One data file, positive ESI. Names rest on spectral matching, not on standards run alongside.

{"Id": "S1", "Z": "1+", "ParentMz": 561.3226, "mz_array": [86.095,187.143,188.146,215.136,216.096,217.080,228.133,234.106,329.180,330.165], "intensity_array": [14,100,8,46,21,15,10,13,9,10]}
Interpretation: C24H45N6O9+; most likely C24H44N6O9 as [M+H]+. No structure assigned. Likely class: Carboxylic acids and derivatives. Confidence 0.99. Retention time: 2.8 min.
Peak formulas, by exact mass: 86.095: C5H12N+; 234.106: C8H16N3O5+

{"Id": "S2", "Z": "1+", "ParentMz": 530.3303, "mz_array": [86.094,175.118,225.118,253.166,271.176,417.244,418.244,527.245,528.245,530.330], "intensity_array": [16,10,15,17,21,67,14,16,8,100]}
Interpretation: C23H44N7O7+; most likely C23H43N7O7 as [M+H]+. No structure assigned. Confidence 0.90. Retention time: 3.4 min.
Peak formulas, by exact mass: 225.118: C6H17N4O5+; 417.244: C17H33N6O6+; 530.330: precursor

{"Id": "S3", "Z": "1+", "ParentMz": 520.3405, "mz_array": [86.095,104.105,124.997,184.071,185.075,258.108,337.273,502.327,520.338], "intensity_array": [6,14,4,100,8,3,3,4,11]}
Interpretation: [M+H]+ of LPC 18:2, C26H50NO7P; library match, given at the level the spectrum supports. (lysophosphatidylcholine). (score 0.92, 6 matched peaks). Retention time: 6.3 min.
Peak formulas, by exact mass: 86.095: C5H12N+; 502.327: C26H49NO6P+ (loss of H2O); 520.338: precursor

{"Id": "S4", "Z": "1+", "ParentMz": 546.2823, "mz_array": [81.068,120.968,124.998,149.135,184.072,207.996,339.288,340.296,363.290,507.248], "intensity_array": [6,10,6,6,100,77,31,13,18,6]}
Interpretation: The ion is C24H46NNaO9P+. Likely class: Glycerophospholipids. Confidence 0.96. Retention time: 6.5 min.
Peak formulas, by exact mass: 120.968: C2H2O4P+; 340.296: C22H39NNa+

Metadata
Sample origin: Homo sapiens
Instrument: maXis
Preparation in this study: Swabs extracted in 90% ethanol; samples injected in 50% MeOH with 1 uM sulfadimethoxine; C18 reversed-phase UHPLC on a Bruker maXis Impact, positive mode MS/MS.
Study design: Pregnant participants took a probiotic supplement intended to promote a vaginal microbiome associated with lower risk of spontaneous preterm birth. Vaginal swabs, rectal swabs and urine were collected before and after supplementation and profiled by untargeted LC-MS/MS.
Treatment: before probiotic supplement
Clinical group: pregnant
Method: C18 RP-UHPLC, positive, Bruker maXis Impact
Material: vaginal swab
Title: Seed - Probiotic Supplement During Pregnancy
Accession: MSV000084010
